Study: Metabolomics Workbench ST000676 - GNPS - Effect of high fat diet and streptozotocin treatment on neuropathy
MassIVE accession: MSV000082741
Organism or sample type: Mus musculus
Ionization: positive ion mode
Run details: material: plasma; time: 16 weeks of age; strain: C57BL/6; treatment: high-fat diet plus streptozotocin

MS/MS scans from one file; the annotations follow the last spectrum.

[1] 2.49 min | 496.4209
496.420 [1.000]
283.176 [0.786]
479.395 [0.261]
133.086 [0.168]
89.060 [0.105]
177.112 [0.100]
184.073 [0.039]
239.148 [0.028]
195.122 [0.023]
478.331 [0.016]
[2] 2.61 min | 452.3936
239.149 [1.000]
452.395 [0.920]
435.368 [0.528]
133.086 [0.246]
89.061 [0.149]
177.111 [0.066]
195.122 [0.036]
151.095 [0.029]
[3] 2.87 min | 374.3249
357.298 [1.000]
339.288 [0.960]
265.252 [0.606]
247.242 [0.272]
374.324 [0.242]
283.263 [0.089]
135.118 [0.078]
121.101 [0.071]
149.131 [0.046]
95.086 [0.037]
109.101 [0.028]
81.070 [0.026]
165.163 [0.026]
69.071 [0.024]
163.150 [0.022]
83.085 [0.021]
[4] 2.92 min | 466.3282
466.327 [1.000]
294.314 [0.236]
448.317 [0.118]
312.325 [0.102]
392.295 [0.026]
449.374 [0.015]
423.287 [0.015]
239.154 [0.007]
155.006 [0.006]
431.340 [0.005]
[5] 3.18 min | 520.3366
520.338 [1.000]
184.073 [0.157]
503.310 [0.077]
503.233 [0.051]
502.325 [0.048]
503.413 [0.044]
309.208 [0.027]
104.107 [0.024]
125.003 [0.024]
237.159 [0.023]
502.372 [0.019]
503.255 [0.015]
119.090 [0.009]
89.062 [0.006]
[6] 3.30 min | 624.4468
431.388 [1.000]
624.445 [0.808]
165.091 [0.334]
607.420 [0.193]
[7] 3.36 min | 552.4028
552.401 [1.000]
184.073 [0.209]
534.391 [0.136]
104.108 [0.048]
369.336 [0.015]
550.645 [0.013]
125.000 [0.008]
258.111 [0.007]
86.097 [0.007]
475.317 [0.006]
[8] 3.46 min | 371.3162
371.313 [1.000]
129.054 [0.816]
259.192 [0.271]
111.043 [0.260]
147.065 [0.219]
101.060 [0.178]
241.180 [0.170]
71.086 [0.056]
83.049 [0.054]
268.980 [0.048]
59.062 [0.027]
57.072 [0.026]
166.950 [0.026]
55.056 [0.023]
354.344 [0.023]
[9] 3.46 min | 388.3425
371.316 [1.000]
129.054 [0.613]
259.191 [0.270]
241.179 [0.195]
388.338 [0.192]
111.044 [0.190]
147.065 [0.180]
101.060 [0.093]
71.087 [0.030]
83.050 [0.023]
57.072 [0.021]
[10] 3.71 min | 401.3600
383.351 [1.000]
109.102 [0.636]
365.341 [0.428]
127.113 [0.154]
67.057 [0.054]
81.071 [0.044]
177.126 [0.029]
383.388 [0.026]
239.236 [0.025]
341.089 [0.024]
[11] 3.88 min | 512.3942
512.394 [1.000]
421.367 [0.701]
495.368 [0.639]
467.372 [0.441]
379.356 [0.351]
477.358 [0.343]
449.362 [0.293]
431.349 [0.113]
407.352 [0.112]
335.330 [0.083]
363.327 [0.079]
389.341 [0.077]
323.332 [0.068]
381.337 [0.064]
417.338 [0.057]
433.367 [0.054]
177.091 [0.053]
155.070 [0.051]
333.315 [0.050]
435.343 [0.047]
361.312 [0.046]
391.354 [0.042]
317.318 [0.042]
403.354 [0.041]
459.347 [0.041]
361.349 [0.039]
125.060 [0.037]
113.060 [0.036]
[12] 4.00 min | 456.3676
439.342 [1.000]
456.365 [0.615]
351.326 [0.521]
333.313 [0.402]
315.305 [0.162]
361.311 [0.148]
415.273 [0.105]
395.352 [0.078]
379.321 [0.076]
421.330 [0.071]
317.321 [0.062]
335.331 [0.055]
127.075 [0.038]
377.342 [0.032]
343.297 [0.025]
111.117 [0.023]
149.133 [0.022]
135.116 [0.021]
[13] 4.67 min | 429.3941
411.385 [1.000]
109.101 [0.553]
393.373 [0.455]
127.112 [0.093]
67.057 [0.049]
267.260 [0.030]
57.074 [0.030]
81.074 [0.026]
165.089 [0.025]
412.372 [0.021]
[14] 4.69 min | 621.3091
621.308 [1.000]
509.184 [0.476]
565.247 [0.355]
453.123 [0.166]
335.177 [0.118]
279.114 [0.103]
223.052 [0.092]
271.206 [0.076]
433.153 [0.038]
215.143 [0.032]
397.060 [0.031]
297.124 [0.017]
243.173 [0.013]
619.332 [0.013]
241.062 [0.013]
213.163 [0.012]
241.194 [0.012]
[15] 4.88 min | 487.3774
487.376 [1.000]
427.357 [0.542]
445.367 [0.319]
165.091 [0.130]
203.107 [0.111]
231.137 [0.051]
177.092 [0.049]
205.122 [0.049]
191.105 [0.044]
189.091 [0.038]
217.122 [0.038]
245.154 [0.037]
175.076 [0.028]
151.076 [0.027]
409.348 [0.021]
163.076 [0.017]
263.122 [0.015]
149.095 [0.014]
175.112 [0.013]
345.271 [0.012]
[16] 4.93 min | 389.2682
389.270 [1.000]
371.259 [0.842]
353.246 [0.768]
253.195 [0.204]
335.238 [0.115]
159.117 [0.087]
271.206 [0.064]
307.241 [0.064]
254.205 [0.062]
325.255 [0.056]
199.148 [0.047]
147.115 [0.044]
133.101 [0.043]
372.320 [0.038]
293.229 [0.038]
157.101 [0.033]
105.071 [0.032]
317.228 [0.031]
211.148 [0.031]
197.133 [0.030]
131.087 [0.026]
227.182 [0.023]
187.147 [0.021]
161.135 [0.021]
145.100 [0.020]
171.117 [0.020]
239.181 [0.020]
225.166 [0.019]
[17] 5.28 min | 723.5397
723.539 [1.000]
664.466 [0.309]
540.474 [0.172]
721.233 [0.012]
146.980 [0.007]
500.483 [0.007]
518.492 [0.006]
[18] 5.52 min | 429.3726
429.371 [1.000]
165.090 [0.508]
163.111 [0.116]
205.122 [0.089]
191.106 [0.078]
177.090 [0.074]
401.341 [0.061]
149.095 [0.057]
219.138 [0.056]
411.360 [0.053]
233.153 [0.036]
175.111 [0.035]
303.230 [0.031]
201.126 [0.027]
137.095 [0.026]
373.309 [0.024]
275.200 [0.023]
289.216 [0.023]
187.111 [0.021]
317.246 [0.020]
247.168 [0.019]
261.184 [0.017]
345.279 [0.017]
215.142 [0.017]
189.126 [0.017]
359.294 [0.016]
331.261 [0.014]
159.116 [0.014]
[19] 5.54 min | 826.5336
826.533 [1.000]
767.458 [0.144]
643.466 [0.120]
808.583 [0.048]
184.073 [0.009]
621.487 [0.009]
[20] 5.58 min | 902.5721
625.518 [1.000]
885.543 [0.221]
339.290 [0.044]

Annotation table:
1 (496.4209): Ion C26H58NO7+, likely [M+NH4]+ of C26H54O7; structure open. Class: Organooxygen compounds.
Ranked candidates for C26H54O7 [M+NH4]+: 3,6,9,12,15,18-Hexaoxadotriacontan-1-ol, CCCCCCCCCCCCCCOCCOCCOCCOCCOCCOCCO, p=30% | CCCCCCCCCCCCC(C)OCCOCCOCCOCCOCCOCCO (in silico), p=7% | not listed, p=63%
Peaks: m/z 496.420 C26H58NO7+ (precursor) | m/z 479.395 C26H55O7+ (loss of NH3) | m/z 283.176 C12H27O7+
2 (452.3936): Ion C24H54NO6+, likely [M+NH4]+ of C24H50O6; structure open. Class: Organooxygen compounds.
Ranked candidates for C24H50O6 [M+NH4]+: CCCCCCCCCCCCCCOCCOCCOCCOCCOCCO, p=43% | CCCCCCCCCCCCC(C)OCCOCCOCCOCCOCCO (in silico), p=5% | not listed, p=52%
Peaks: m/z 452.395 C24H54NO6+ (precursor) | m/z 435.368 C24H51O6+ (loss of NH3) | m/z 239.149 C10H23O6+
3 (374.3249): Lipid MG 18:1 (C21H40O4, [M+NH4]+); chains and positions are not fixed. Confidence 0.91.
Peaks: m/z 374.324 C21H44NO4+ (precursor) | m/z 357.298 C21H41O4+ (loss of NH3) | m/z 339.288 C21H39O3+ (loss of H2O + NH3) | m/z 283.263 C18H35O2+ (loss of C3H9NO2) | m/z 265.252 C18H33O+ | m/z 247.242 C18H31+ | m/z 149.131 C11H17+ | m/z 135.118 C10H15+ | m/z 121.101 C9H13+
4 (466.3282): Ion C23H49NO6P+, likely [M+H]+ of C23H48NO6P; structure open. Class: Glycerophospholipids.
Peaks: m/z 466.327 C23H49NO6P+ (precursor) | m/z 448.317 C23H47NO5P+ (loss of H2O) | m/z 423.287 C21H44O6P+ (loss of C2H5N) | m/z 392.295 C20H43NO4P+ (loss of C3H6O2) | m/z 312.325 C20H42NO+ | m/z 294.314 C20H40N+
5 (520.3366): Fragments are those of a lysophosphatidylcholine. Mass fits LPC 18:2, C26H50NO7P, as [M+H]+.
Peaks: m/z 520.338 C26H51NO7P+ (precursor) | m/z 503.310 C26H48O7P+ (loss of NH3) | m/z 309.208 C18H29O4+ | m/z 184.073 C5H15NO4P+ | m/z 104.107 C5H14NO+
6 (624.4468): Ion C35H62NO8+, likely [M+NH4]+ of C35H58O8; structure open. Class: Prenol lipids. Confidence 1.00.
Ranked candidates for C35H58O8 [M+NH4]+: Cc1c(C)c2c(c(C)c1OC1OC(C(=O)O)C(O)C(O)C1O)CCC(C)(CCCC(C)CCCC(C)CCCC(C)C)O2 (in silico), p=23% | not listed, p=77%
Peaks: m/z 624.445 C35H62NO8+ (precursor) | m/z 607.420 C35H59O8+ (loss of NH3) | m/z 431.388 C29H51O2+ | m/z 165.091 C10H13O2+
7 (552.4028): lysophosphatidylcholine; LPC 20:0; C28H58NO7P; [M+H]+.
Peaks: m/z 552.401 C28H59NO7P+ (precursor) | m/z 534.391 C28H57NO6P+ (loss of H2O) | m/z 369.336 C23H45O3+ | m/z 184.073 C5H15NO4P+ | m/z 104.108 C5H14NO+
8 (371.3162): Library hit: Di(2-ethylhexyl) adipate; C22H42O4; [M+H]+; C(OC(=O)CCCCC(=O)OCC(CC)CCCC)C(CC)CCCC. Compound class: Lipids and lipid-like molecules / Fatty Acyls. Possibly an in-source product of 9.
Peaks: m/z 371.313 C22H43O4+ (precursor) | m/z 259.192 C14H27O4+ (*OC(=O)CCCCC(=O)OCC(CC)CCCC) | m/z 241.180 C14H25O3+ (*C(=O)CCCCC(=O)OCC(CC)CCCC) | m/z 147.065 C6H11O4+ | m/z 129.054 C6H9O3+ | m/z 111.043 C6H7O2+ | m/z 101.060 C5H9O2+ | m/z 83.049 C5H7O+ | m/z 71.086 C5H11+
9 (388.3425): Ion formula C22H46NO4+; adduct and structure open. Class: Fatty Acyls. Confidence 1.00.
Peaks: m/z 388.338 C22H46NO4+ (precursor) | m/z 371.316 C22H43O4+ (loss of NH3) | m/z 259.191 C14H27O4+ | m/z 147.065 C6H11O4+ | m/z 129.054 C6H9O3+ | m/z 111.044 C6H7O2+ | m/z 101.060 C5H9O2+
10 (401.3600): Ion C24H49O4+, likely [M+H]+ of C24H48O4; structure open. Class: Fatty Acyls. Confidence 0.99.
Peaks: m/z 383.351 C24H47O3+ (loss of H2O) | m/z 365.341 C24H45O2+ (loss of 2 H2O) | m/z 127.113 C8H15O+ | m/z 109.102 C8H13+ | m/z 81.071 C6H9+
11 (512.3942): Ion C29H54NO6+, likely [M+NH4]+ of C29H50O6; structure open.
Peaks: m/z 512.394 C29H54NO6+ (precursor) | m/z 495.368 C29H51O6+ (loss of NH3) | m/z 477.358 C29H49O5+ (loss of H2O + NH3) | m/z 467.372 C28H51O5+ (loss of CH3NO) | m/z 459.347 C29H47O4+ (loss of 2 H2O + NH3) | m/z 449.362 C28H49O4+ (loss of CH5NO2) | m/z 433.367 C28H49O3+ (loss of CH5NO3) | m/z 431.349 C28H47O3+ (loss of CH7NO3) | m/z 421.367 C27H49O3+ (loss of C2H5NO3) | m/z 417.338 C27H45O3+ (loss of C2H9NO3) | m/z 407.352 C26H47O3+ | m/z 391.354 C26H47O2+ | m/z 389.341 C26H45O2+ | m/z 381.337 C24H45O3+ | m/z 379.356 C25H47O2+ | m/z 363.327 C24H43O2+ | m/z 361.349 C25H45O+ | m/z 361.312 C24H41O2+ | m/z 335.330 C23H43O+ | m/z 333.315 C23H41O+ | m/z 323.332 C22H43O+ | m/z 317.318 C23H41+ | m/z 177.091 C11H13O2+ | m/z 155.070 C8H11O3+ | m/z 125.060 C7H9O2+ | m/z 113.060 C6H9O2+
12 (456.3676): Ion formula C26H50NO5+; adduct and structure open. Class: Fatty Acyls. Confidence 0.99.
Peaks: m/z 456.365 C26H50NO5+ (precursor) | m/z 439.342 C26H47O5+ (loss of NH3) | m/z 421.330 C26H45O4+ (loss of H2O + NH3) | m/z 395.352 C25H47O3+ (loss of CH3NO2) | m/z 379.321 C24H43O3+ (loss of C2H7NO2) | m/z 361.311 C24H41O2+ (loss of C2H9NO3) | m/z 351.326 C23H43O2+ | m/z 335.331 C23H43O+ | m/z 333.313 C23H41O+ | m/z 317.321 C23H41+ | m/z 315.305 C23H39+
13 (429.3941): Ion C26H53O4+, likely [M+H]+ of C26H52O4; structure open. Class: Fatty Acyls.
Peaks: m/z 411.385 C26H51O3+ (loss of H2O) | m/z 393.373 C26H49O2+ (loss of 2 H2O) | m/z 127.112 C8H15O+ | m/z 109.101 C8H13+
14 (621.3091): Ion C33H51O7P2+, likely [M+H]+ of C33H50O7P2; structure open. Class: Benzene and substituted derivatives. Confidence 0.95.
Ranked candidates for C33H50O7P2 [M+H]+: CC(C)(C)c1ccc(OP2OCC3(CO2)COP(=O)(Oc2ccc(C(C)(C)C)cc2C(C)(C)C)OC3)c(C(C)(C)C)c1, p=30% | CC(C)(C)c1ccc(OP2(=O)OCC3(CO2)COP(=O)(c2ccc(C(C)(C)C)cc2C(C)(C)C)OC3)c(C(C)(C)C)c1 (in silico), p=4% | not listed, p=66%
Peaks: m/z 621.308 C33H51O7P2+ (precursor) | m/z 565.247 C29H43O7P2+ (loss of C4H8) | m/z 509.184 C25H35O7P2+ | m/z 453.123 C21H27O7P2+ | m/z 433.153 C19H31O7P2+ | m/z 397.060 C17H19O7P2+ | m/z 279.114 C15H20O3P+ | m/z 271.206 C19H27O+ | m/z 223.052 C11H12O3P+ | m/z 215.143 C15H19O+
15 (487.3774): Ion formula C31H51O4+; adduct and structure open. Class: Prenol lipids. Confidence 1.00.
Peaks: m/z 487.376 C31H51O4+ (precursor) | m/z 445.367 C29H49O3+ (loss of C2H2O) | m/z 427.357 C29H47O2+ (loss of C2H4O2) | m/z 245.154 C16H21O2+ | m/z 231.137 C15H19O2+ | m/z 217.122 C14H17O2+ | m/z 205.122 C13H17O2+ | m/z 203.107 C13H15O2+ | m/z 191.105 C12H15O2+ | m/z 189.091 C12H13O2+ | m/z 177.092 C11H13O2+ | m/z 175.076 C11H11O2+ | m/z 165.091 C10H13O2+ | m/z 151.076 C9H11O2+
16 (389.2682): Ion formula C24H37O4+; adduct and structure open. Class: Steroids and steroid derivatives.
Peaks: m/z 389.270 C24H37O4+ (precursor) | m/z 371.259 C24H35O3+ (loss of H2O) | m/z 353.246 C24H33O2+ (loss of 2 H2O) | m/z 335.238 C24H31O+ (loss of 3 H2O) | m/z 325.255 C23H33O+ (loss of CH2O2 + H2O) | m/z 307.241 C23H31+ (loss of CH6O4) | m/z 271.206 C19H27O+ | m/z 253.195 C19H25+ | m/z 199.148 C15H19+ | m/z 159.117 C12H15+ | m/z 133.101 C10H13+
17 (723.5397): Ion C39H77N2NaO6P+, likely [M+Na]+ of C39H77N2O6P; structure open. Class: Sphingolipids.
Peaks: m/z 723.539 C39H77N2NaO6P+ (precursor) | m/z 664.466 C36H68NNaO6P+ (loss of C3H9N)
18 (429.3726): Ion formula C29H49O2+; adduct and structure open. Class: Prenol lipids.
Peaks: m/z 429.371 C29H49O2+ (precursor) | m/z 411.360 C29H47O+ (loss of H2O) | m/z 401.341 C27H45O2+ (loss of C2H4) | m/z 373.309 C25H41O2+ (loss of C4H8) | m/z 303.230 C20H31O2+ | m/z 289.216 C19H29O2+ | m/z 275.200 C18H27O2+ | m/z 233.153 C15H21O2+ | m/z 219.138 C14H19O2+ | m/z 205.122 C13H17O2+ | m/z 201.126 C14H17O+ | m/z 191.106 C12H15O2+ | m/z 187.111 C13H15O+ | m/z 177.090 C11H13O2+ | m/z 175.111 C12H15O+ | m/z 165.090 C10H13O2+ | m/z 163.111 C11H15O+ | m/z 149.095 C10H13O+ | m/z 137.095 C9H13O+
19 (826.5336): Ion C46H78NNaO8P+, likely [M+Na]+ of C46H78NO8P; structure open. Class: Glycerophospholipids.
Peaks: m/z 826.533 C46H78NNaO8P+ (precursor) | m/z 767.458 C43H69NaO8P+ (loss of C3H9N)
20 (902.5721): Level 3: PI 38:5 | C47H81O13P | [M+NH4]+. Sum composition; the individual chains are not resolved.
Peaks: m/z 885.543 C47H82O13P+ (loss of NH3) | m/z 339.290 C21H39O3+
